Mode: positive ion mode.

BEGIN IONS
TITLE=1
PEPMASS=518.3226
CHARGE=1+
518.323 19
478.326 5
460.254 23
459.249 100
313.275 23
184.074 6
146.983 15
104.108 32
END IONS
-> Level 3: C24H50NO7P | [M+Na]+ | LPC 16:0 or isomer. Branching and the place of the chain on the backbone are not determined. Class: lysophosphatidylcholine. RT = 7.0 min.
Fragment ions: 518.323 C24H50NNaO7P+ (precursor) | 459.249 C21H41NaO7P+ loss of C3H9N | 313.275 C19H37O3+ | 146.983 C2H5NaO4P+ | 104.108 C5H14NO+

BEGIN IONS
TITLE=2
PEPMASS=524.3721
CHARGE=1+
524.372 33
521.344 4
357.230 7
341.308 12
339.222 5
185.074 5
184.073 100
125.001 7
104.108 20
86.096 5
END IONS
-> lysophosphatidylcholine; LPC 18:0; C26H54NO7P; [M+H]+. The spectrum gives chain length, not branching or attachment site. RT = 7.7 min.
Fragment ions: 524.372 C26H55NO7P+ (precursor) | 341.308 C21H41O3+ | 184.073 C5H15NO4P+ | 125.001 C2H6O4P+ | 104.108 C5H14NO+ | 86.096 C5H12N+

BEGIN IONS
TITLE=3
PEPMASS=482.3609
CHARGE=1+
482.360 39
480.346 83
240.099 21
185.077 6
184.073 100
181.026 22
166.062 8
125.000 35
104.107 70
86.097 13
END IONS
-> [M+H]+ of C24H52NO6P. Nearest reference: LPC O-16:0; the fit is partial. (ether lysophosphatidylcholine). RT = 7.2 min.
Fragment ions: 482.360 C24H53NO6P+ (precursor) | 240.099 C8H19NO5P+ | 184.073 C5H15NO4P+ | 181.026 C5H10O5P+ | 125.000 C2H6O4P+ | 104.107 C5H14NO+

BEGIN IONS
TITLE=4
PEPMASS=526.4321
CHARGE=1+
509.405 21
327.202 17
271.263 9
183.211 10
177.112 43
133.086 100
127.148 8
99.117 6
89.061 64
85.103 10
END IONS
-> C27H60NO8+; most likely C27H56O8 as [M+NH4]+. No structure assigned. Class: Organooxygen compounds. (p = 0.94). RT = 8.2 min.
Fragment ions: 509.405 C27H57O8+ loss of NH3 | 327.202 C14H31O8+ | 271.263 C17H35O2+ | 183.211 C13H27+ | 127.148 C9H19+ | 99.117 C7H15+
Possible structures for C27H56O8 [M+NH4]+ (probability): CCCCCCCCCCCCCOCCOCCOCCOCCOCCOCCOCCO: 0.19 | CCCCCCCCCCCC(C)OCCOCCOCCOCCOCCOCCOCCO (in silico): 0.10 | none of these: 0.71

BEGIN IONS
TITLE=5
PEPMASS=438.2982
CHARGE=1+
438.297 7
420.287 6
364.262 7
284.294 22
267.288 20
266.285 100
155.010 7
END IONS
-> C21H44NO6P, seen as [M+H]+: LPE O-16:1. Class: ether lysophosphatidylethanolamine. RT = 7.2 min.
Fragment ions: 438.297 C21H45NO6P+ (precursor) | 420.287 C21H43NO5P+ loss of H2O | 364.262 C18H39NO4P+ loss of C3H6O2 | 266.285 C18H36N+ | 155.010 C3H8O5P+

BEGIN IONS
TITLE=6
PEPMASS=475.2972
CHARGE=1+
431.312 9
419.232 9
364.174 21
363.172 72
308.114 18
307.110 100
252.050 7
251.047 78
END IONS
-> C28H44O4P+; most likely C28H43O4P as [M+H]+. No structure assigned. Class: Organic phosphoric acids and derivatives. (p = 0.90). RT = 8.3 min.
Fragment ions: 363.172 C20H28O4P+ | 307.110 C16H20O4P+ | 251.047 C12H12O4P+
Possible structures for C28H43O4P [M+H]+ (probability): bis(2,4-ditert-butylphenyl) hydrogen phosphate, CC(C)(C)c1ccc(OP(=O)(O)Oc2ccc(C(C)(C)C)cc2C(C)(C)C)c(C(C)(C)C)c1: 0.30 | bis(2,6-ditert-butylphenyl) hydrogen phosphate, CC(C)(C)c1cccc(C(C)(C)C)c1OP(=O)(O)Oc1c(C(C)(C)C)cccc1C(C)(C)C: 0.07 | CC(C)(C)CC(C)(C)c1ccc(OP(=O)(O)Oc2ccc(C(C)(C)CC(C)(C)C)cc2)cc1: 0.04 | bis(3,5-ditert-butylphenyl) hydrogen phosphate, CC(C)(C)c1cc(OP(=O)(O)Oc2cc(C(C)(C)C)cc(C(C)(C)C)c2)cc(C(C)(C)C)c1: 0.03 | none of these: 0.56

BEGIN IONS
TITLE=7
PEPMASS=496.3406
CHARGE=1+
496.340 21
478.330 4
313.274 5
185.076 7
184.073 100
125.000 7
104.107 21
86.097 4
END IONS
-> Lipid: LPC 16:0 (C24H50NO7P, [M+H]+). RT = 7.0 min.
Fragment ions: 496.340 C24H51NO7P+ (precursor) | 478.330 C24H49NO6P+ loss of H2O | 313.274 C19H37O3+ | 184.073 C5H15NO4P+ | 125.000 C2H6O4P+ | 104.107 C5H14NO+ | 86.097 C5H12N+

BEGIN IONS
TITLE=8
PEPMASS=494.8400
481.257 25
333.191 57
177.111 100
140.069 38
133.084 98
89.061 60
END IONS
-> No annotation. RT = 8.1 min

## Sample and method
Source given for the study: food metagenome
Acquired on: maXis
Preparation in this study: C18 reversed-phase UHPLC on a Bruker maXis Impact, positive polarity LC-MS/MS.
Material: veal shoulder roast, cooked
Method: maXis Impact C18 RP-UHPLC positive mode
Setting: food
Rerun: yes
Study: GFOP CMI workshop test data
